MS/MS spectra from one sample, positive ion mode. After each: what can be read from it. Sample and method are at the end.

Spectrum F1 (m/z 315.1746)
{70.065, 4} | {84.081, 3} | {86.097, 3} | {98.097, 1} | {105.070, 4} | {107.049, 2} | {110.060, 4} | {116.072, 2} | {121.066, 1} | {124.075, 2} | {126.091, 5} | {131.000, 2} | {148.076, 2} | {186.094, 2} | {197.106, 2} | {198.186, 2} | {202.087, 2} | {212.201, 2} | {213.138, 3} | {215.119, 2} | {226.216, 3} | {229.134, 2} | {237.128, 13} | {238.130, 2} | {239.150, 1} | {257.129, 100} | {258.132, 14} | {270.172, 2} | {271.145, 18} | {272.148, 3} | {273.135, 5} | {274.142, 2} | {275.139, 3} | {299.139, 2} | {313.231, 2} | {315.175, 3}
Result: Not annotated. Eluted at 14.1 min.

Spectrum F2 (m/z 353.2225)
{134.097, 34} "C9H12N+" | {135.099, 2} | {184.100, 3} | {185.108, 3} | {195.150, 2} | {197.108, 3} | {208.100, 3} | {209.108, 60} "C14H13N2+" | {210.112, 9} | {211.122, 1} | {223.124, 10} "C15H15N2+" | {224.095, 1} | {224.131, 38} "C15H16N2+•" | {225.103, 3} | {225.135, 7} | {226.146, 6} | {227.151, 1} | {233.191, 2} | {234.115, 1} | {237.139, 2} | {239.119, 2} | {239.155, 7} "C16H19N2+" | {249.139, 11} "C17H17N2+" | {250.143, 2} | {251.118, 3} | {252.125, 3} | {253.134, 1} | {255.137, 1} | {264.121, 1} | {267.150, 100} "C17H19N2O+ (C5H10O lost)" | {268.153, 19} | {269.156, 2} | {285.160, 2} | {310.167, 3} | {311.174, 2} | {351.208, 1}
Result: Composition C22H29N2O2+; not identified further. Confidence 0.96. Eluted at 13.9 min.

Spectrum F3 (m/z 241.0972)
{167.061, 7} "C11H7N2+ (C3H6O2 lost)" | {169.077, 2} | {185.071, 20} "C11H9N2O+ (C3H4O lost)" | {186.074, 3} | {193.077, 9} "C13H9N2+ (CH4O2 lost)" | {194.081, 1} | {195.055, 1} | {195.092, 2} | {197.120, 2} | {198.222, 2} | {205.077, 1} | {206.084, 3} | {211.087, 100} "C13H11N2O+ (CH2O lost)" | {212.090, 17} | {213.067, 4} "C12H9N2O2+ (C2H4 lost)" | {213.094, 1} | {223.087, 66} "C14H11N2O+ (H2O lost)" | {224.090, 11} | {225.093, 1} | {241.098, 11} "C14H13N2O2+ (precursor)"
Result: Ion C14H13N2O2+, likely [M+H]+ of C14H12N2O2; structure open. Confidence 0.97. Eluted at 13.8 min.
Possible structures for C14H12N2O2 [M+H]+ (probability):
  3-hydroxy-1-(9H-pyrido[3,4-b]indol-1-yl)propan-1-one, O=C(CCO)c1nccc2c1[nH]c1ccccc12 (in silico) 19%
  none of these 81%

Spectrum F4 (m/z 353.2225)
{134.097, 34} "C9H12N+" | {135.100, 4} | {183.092, 1} | {184.100, 2} | {185.108, 4} | {195.149, 1} | {197.108, 3} | {208.100, 3} | {209.108, 59} "C14H13N2+" | {210.112, 8} | {211.121, 1} | {223.123, 10} "C15H15N2+" | {224.094, 1} | {224.131, 39} "C15H16N2+•" | {225.103, 4} | {225.135, 7} | {226.147, 5} | {227.151, 1} | {233.190, 1} | {234.116, 2} | {237.139, 3} | {239.118, 2} | {239.155, 6} "C16H19N2+" | {240.158, 1} | {249.139, 13} "C17H17N2+" | {250.144, 2} | {251.119, 2} | {252.126, 2} | {267.150, 100} "C17H19N2O+ (C5H10O lost)" | {268.153, 20} | {269.156, 2} | {285.160, 2} | {309.160, 1} | {310.167, 3} | {311.174, 2}
Result: Composition C22H29N2O2+; not identified further. Confidence 0.96. Eluted at 13.9 min.

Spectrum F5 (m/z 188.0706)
{56.965, 1} | {78.001, 1} | {91.054, 1} | {98.976, 1} | {115.055, 1} "C9H7+ (C2H3NO2 lost)" | {117.058, 1} | {128.050, 4} "C9H6N+ (C2H4O2 lost)" | {129.057, 6} "C9H7N+•" | {130.066, 2} "C9H8N+ (C2H2O2 lost)" | {131.001, 1} | {142.065, 1} "C10H8N+ (CH2O2 lost)" | {143.073, 1} | {144.081, 2} "C10H10N+ (CO2 lost)" | {145.052, 5} "C9H7NO+•" | {149.013, 1} | {156.045, 1} | {160.076, 24} "C10H10NO+ (CO lost)" | {161.079, 3} | {170.060, 1} | {188.071, 100} "C11H10NO2+ (precursor)"
Result: Composition C11H10NO2+; not identified further. Confidence 1.00. Eluted at 14.6 min.

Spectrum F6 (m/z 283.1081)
{81.070, 3} | {91.054, 3} | {100.076, 3} | {105.071, 3} | {112.076, 3} | {128.071, 5} "C6H10NO2+" | {131.002, 4} | {167.061, 3} | {169.077, 3} | {185.071, 14} "C11H9N2O+ (C5H6O2 lost)" | {193.077, 4} | {195.092, 6} "C13H11N2+ (C3H4O3 lost)" | {196.099, 5} | {206.085, 12} "C14H10N2+•" | {207.091, 4} "C14H11N2+ (C2H4O3 lost)" | {211.087, 22} "C13H11N2O+ (C3H4O2 lost)" | {211.217, 3} | {212.091, 3} | {213.066, 6} "C12H9N2O2+ (C4H6O lost)" | {219.092, 6} "C15H11N2+ (CH2O2 + H2O lost)" | {222.079, 48} "C14H10N2O+•" | {222.113, 5} | {223.086, 32} "C14H11N2O+ (C2H4O2 lost)" | {224.093, 10} | {235.087, 10} "C15H11N2O+ (CH4O2 lost)" | {236.094, 5} | {237.103, 15} "C15H13N2O+ (CH2O2 lost)" | {237.127, 11} | {239.116, 4} | {240.163, 5} | {247.087, 14} "C16H11N2O+ (2 H2O lost)" | {254.140, 4} | {265.098, 100} "C16H13N2O2+ (H2O lost)" | {265.134, 8} | {266.101, 19} | {283.109, 45} "C16H15N2O3+ (precursor)"
Result: Ion C16H15N2O3+, likely [M+H]+ of C16H14N2O3; structure open. Likely class: Harmala alkaloids. Confidence 0.95. Eluted at 14.2 min.
Possible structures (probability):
  3,4,5-trihydroxy-1-(9H-pyrido[3,4-b]indol-1-yl)pentan-1-one, O=C(CC(O)C(O)CO)c1nccc2c1[nH]c1ccccc12 as [M+H-H2O]+ 5%
  O=C(CO)CCC(=O)c1nccc2c1[nH]c1ccccc12 as [M+H]+ (in silico) 4%
  OC12COC(Cc3nccc4c3[nH]c3ccccc34)C1O2 as [M+H]+ 4%
  none of these 87%

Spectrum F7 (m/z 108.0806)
{56.965, 11} | {65.038, 3} | {66.045, 1} | {67.042, 12} | {68.048, 1} | {68.983, 2} | {72.937, 1} | {78.033, 1} | {79.055, 3} | {80.050, 87} "C5H6N+ (C2H4 lost)" | {81.053, 6} | {81.070, 2} | {81.938, 1} | {82.065, 7} "C5H8N+ (C2H2 lost)" | {82.980, 11} | {86.993, 1} | {91.054, 4} "C7H7+ (NH3 lost)" | {92.050, 3} | {93.058, 8} | {94.029, 2} | {95.038, 1} | {99.949, 5} | {105.045, 2} | {106.064, 1} | {108.081, 100} "C7H10N+ (precursor)"
Result: Composition C7H10N+; not identified further. Possibly formed in the source. Confidence 1.00. Eluted at 14.2 min.

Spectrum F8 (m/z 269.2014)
{70.065, 2} | {95.086, 1} | {131.002, 14} | {134.097, 1} | {144.044, 1} | {146.097, 2} | {148.113, 2} | {149.013, 8} | {162.128, 17} "C11H16N+" | {163.132, 2} | {176.144, 1} | {177.008, 7} | {177.152, 9} | {178.155, 2} | {183.092, 3} | {184.100, 7} | {185.107, 1} | {195.018, 1} | {202.086, 1} | {211.124, 54} "C14H15N2+ (C4H10 lost)" | {212.127, 9} | {221.166, 2} | {222.112, 1} | {226.147, 100} "C15H18N2+•" | {226.218, 1} | {227.151, 16} | {228.154, 1} | {229.108, 1} | {267.116, 1} | {269.202, 6} "C18H25N2+ (precursor)"
Result: Ion C18H25N2+, likely [M+H]+ of C18H24N2; structure open. Confidence 0.95. Eluted at 14.2 min.
Possible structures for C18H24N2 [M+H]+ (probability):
  4-N-phenyl-1-N,4-N-di(propan-2-yl)benzene-1,4-diamine, CC(C)Nc1ccc(N(c2ccccc2)C(C)C)cc1 11%
  N-propan-2-yl-4-[4-(propan-2-ylamino)phenyl]aniline, CC(C)Nc1ccc(-c2ccc(NC(C)C)cc2)cc1 3%
  none of these 86%

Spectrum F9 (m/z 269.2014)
{70.065, 1} | {81.070, 1} | {84.081, 1} | {95.086, 1} | {105.070, 1} | {112.992, 1} | {131.002, 14} | {134.097, 2} | {136.061, 1} | {138.091, 1} | {149.013, 7} | {155.068, 1} | {157.085, 1} | {162.128, 16} "C11H16N+" | {163.133, 1} | {177.007, 6} | {177.152, 10} | {183.092, 3} | {184.100, 7} | {185.106, 2} | {210.128, 1} | {211.124, 57} "C14H15N2+ (C4H10 lost)" | {212.127, 9} | {221.166, 2} | {226.147, 100} "C15H18N2+•" | {227.151, 18} | {228.154, 2} | {267.113, 1} | {269.202, 5} "C18H25N2+ (precursor)"
Result: Ion C18H25N2+, likely [M+H]+ of C18H24N2; structure open. Confidence 0.95. Eluted at 14.2 min.
Possible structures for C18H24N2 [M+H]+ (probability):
  4-N-phenyl-1-N,4-N-di(propan-2-yl)benzene-1,4-diamine, CC(C)Nc1ccc(N(c2ccccc2)C(C)C)cc1 11%
  N-propan-2-yl-4-[4-(propan-2-ylamino)phenyl]aniline, CC(C)Nc1ccc(-c2ccc(NC(C)C)cc2)cc1 3%
  none of these 86%

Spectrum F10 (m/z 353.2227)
{134.097, 25} "C9H12N+" | {135.100, 2} | {184.099, 2} | {185.108, 4} | {195.150, 3} | {197.108, 2} | {208.100, 2} | {209.108, 54} "C14H13N2+" | {210.112, 9} | {211.122, 1} | {212.200, 2} | {223.123, 11} "C15H15N2+" | {224.094, 1} | {224.131, 37} "C15H16N2+•" | {225.104, 4} "C14H13N2O+" | {225.134, 7} | {226.146, 6} | {234.115, 2} | {237.138, 3} | {239.085, 2} | {239.118, 3} | {239.154, 8} "C16H19N2+" | {240.158, 2} | {249.139, 11} "C17H17N2+" | {250.142, 2} | {251.119, 4} | {252.125, 3} | {253.133, 2} | {255.137, 3} | {267.150, 100} "C17H19N2O+ (C5H10O lost)" | {268.153, 23} | {269.155, 2} | {285.160, 2} | {310.168, 4} | {311.173, 3} | {351.208, 2}
Result: Composition C22H29N2O2+; not identified further. Confidence 0.96. Eluted at 13.9 min.

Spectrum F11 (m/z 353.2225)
{70.065, 1} | {107.061, 1} | {134.097, 33} "C9H12N+" | {135.100, 4} | {184.099, 2} | {185.107, 4} | {195.150, 1} | {197.108, 3} | {208.101, 2} | {209.108, 58} "C14H13N2+" | {210.112, 9} | {211.123, 2} | {223.124, 10} "C15H15N2+" | {224.096, 2} | {224.131, 37} "C15H16N2+•" | {225.103, 3} | {225.135, 7} | {226.146, 5} | {233.190, 1} | {234.115, 1} | {237.141, 2} | {239.118, 2} | {239.155, 5} "C16H19N2+" | {240.158, 2} | {249.139, 12} "C17H17N2+" | {250.142, 2} | {251.119, 3} | {252.126, 3} | {267.150, 100} "C17H19N2O+ (C5H10O lost)" | {268.153, 21} | {269.157, 2} | {285.161, 2} | {310.167, 2} | {311.176, 1} | {351.207, 1} | {353.226, 1} "C22H29N2O2+ (precursor)"
Result: Composition C22H29N2O2+; not identified further. Confidence 0.96. Eluted at 14.0 min.

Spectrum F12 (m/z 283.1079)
{81.070, 5} "C6H9+" | {95.085, 3} | {128.071, 11} "C6H10NO2+" | {131.002, 4} | {167.061, 4} "C11H7N2+" | {185.071, 18} "C11H9N2O+ (C5H6O2 lost)" | {193.074, 3} | {194.191, 4} | {195.092, 4} "C13H11N2+ (C3H4O3 lost)" | {196.100, 6} | {206.084, 13} "C14H10N2+•" | {207.092, 5} "C14H11N2+ (C2H4O3 lost)" | {211.087, 25} "C13H11N2O+ (C3H4O2 lost)" | {211.218, 5} | {212.090, 4} | {213.066, 7} "C12H9N2O2+ (C4H6O lost)" | {219.093, 4} "C15H11N2+ (CH2O2 + H2O lost)" | {221.071, 3} | {222.079, 47} "C14H10N2O+•" | {222.113, 3} | {223.086, 25} "C14H11N2O+ (C2H4O2 lost)" | {224.093, 10} | {235.088, 15} "C15H11N2O+ (CH4O2 lost)" | {236.094, 5} | {237.103, 16} "C15H13N2O+ (CH2O2 lost)" | {237.128, 20} | {238.106, 3} | {238.132, 4} | {239.176, 3} | {240.162, 4} | {247.087, 19} "C16H11N2O+ (2 H2O lost)" | {248.091, 4} | {265.098, 100} "C16H13N2O2+ (H2O lost)" | {265.135, 6} | {266.101, 21} | {283.108, 49} "C16H15N2O3+ (precursor)"
Result: Ion C16H15N2O3+, likely [M+H]+ of C16H14N2O3; structure open. Likely class: Harmala alkaloids. Confidence 0.95. Eluted at 14.2 min.
Possible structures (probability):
  3,4,5-trihydroxy-1-(9H-pyrido[3,4-b]indol-1-yl)pentan-1-one, O=C(CC(O)C(O)CO)c1nccc2c1[nH]c1ccccc12 as [M+H-H2O]+ 5%
  O=C(CO)CCC(=O)c1nccc2c1[nH]c1ccccc12 as [M+H]+ (in silico) 4%
  OC12COC(Cc3nccc4c3[nH]c3ccccc34)C1O2 as [M+H]+ 4%
  none of these 87%

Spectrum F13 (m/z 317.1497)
{110.060, 6} "C6H8NO+" | {126.091, 5} "C7H12NO+" | {148.076, 1} | {213.139, 3} | {215.118, 2} | {257.129, 100} "C15H17N2O2+ (C2H4O2 lost)" | {258.132, 19} | {259.136, 2} | {271.145, 8} "C16H19N2O2+ (CH2O2 lost)" | {272.148, 2} | {275.140, 2} | {299.140, 2}
Result: Ion C17H21N2O4+, likely [M+H]+ of C17H20N2O4; structure open. Confidence 0.71. Eluted at 13.8 min.

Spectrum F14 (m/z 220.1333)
{88.075, 2} | {99.068, 1} | {120.080, 3} | {131.002, 3} | {146.097, 4} | {147.068, 3} | {147.104, 1} | {148.112, 2} | {149.011, 1} | {149.084, 7} | {150.089, 1} | {162.091, 2} | {174.092, 5} "C11H12NO+ (C2H6O lost)" | {174.128, 14} "C12H16N+ (CH2O2 lost)" | {175.131, 1} | {177.116, 1} | {187.099, 3} | {192.103, 100} "C11H14NO2+ (C2H4 lost)" | {193.105, 12} | {194.108, 1} | {200.070, 1} | {202.086, 2} | {202.123, 6} "C13H16NO+ (H2O lost)" | {218.082, 2} | {220.134, 39} "C13H18NO2+ (precursor)"
Result: Ion C13H18NO2+, likely [M+H]+ of C13H17NO2; structure open. Confidence 0.93. Eluted at 14.3 min.

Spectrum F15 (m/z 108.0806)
{56.965, 7} | {65.039, 3} | {67.042, 11} | {68.982, 1} | {78.034, 1} | {79.054, 3} | {80.050, 97} "C5H6N+ (C2H4 lost)" | {81.054, 3} | {81.070, 1} | {82.065, 5} "C5H8N+ (C2H2 lost)" | {82.981, 8} | {91.054, 3} | {92.049, 3} | {93.058, 8} | {94.029, 2} | {99.948, 3} | {106.066, 2} | {108.081, 100} "C7H10N+ (precursor)"
Result: Composition C7H10N+; not identified further. Possibly formed in the source. Confidence 1.00. Eluted at 14.3 min.

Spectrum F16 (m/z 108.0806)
{56.965, 19} | {60.958, 1} | {65.039, 4} | {67.042, 16} | {68.050, 1} | {68.982, 3} | {72.938, 3} | {77.038, 4} | {79.054, 3} | {80.050, 100} "C5H6N+ (C2H4 lost)" | {80.994, 1} | {81.053, 5} | {81.070, 2} | {82.065, 13} "C5H8N+ (C2H2 lost)" | {82.980, 18} | {84.015, 2} | {86.993, 2} | {89.039, 2} | {90.948, 1} | {91.054, 2} | {92.049, 10} "C6H6N+ (CH4 lost)" | {93.057, 10} "C6H7N+•" | {94.028, 2} | {96.010, 1} | {97.950, 1} | {99.948, 7} | {100.991, 1} | {105.045, 5} | {106.066, 2} | {108.081, 98} "C7H10N+ (precursor)"
Result: Composition C7H10N+; not identified further. Possibly formed in the source. Confidence 1.00. Eluted at 14.2 min.

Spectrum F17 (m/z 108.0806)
{56.965, 3} | {65.039, 2} | {67.042, 10} | {68.983, 1} | {72.937, 1} | {79.054, 2} | {80.050, 84} "C5H6N+ (C2H4 lost)" | {81.053, 4} | {81.070, 1} | {82.065, 4} "C5H8N+ (C2H2 lost)" | {82.981, 5} | {91.055, 2} | {92.050, 3} | {93.058, 9} "C6H7N+•" | {99.948, 2} | {105.044, 1} | {106.065, 2} | {108.081, 100} "C7H10N+ (precursor)"
Result: Composition C7H10N+; not identified further. Possibly formed in the source. Confidence 1.00. Eluted at 14.3 min.

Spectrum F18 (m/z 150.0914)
{66.020, 1} | {68.982, 2} | {80.050, 14} "C5H6N+ (C4H6O lost)" | {82.015, 1} | {86.993, 3} | {89.039, 3} | {90.046, 10} "C7H6+•" | {96.044, 2} | {106.065, 7} "C7H8N+ (C2H4O lost)" | {107.073, 17} "C7H9N+•" | {108.081, 100} "C7H10N+ (C2H2O lost)" | {109.052, 2} | {109.084, 9} | {110.060, 2} | {123.093, 1} | {135.056, 1} | {150.092, 14} "C9H12NO+ (precursor)"
Result: Ion C9H12NO+, likely [M+H]+ of C9H11NO; structure open. Confidence 0.97. Eluted at 14.2 min.
Possible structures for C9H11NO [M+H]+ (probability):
  5-acetyl-2,3-dihydro-1H-pyrrolizine, CC(=O)c1ccc2n1CCC2 51%
  none of these 49%

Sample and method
MS platform: maXis
Preparation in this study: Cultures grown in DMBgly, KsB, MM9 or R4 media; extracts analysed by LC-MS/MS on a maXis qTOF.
Run details: medium: R4; run type: medium control
Data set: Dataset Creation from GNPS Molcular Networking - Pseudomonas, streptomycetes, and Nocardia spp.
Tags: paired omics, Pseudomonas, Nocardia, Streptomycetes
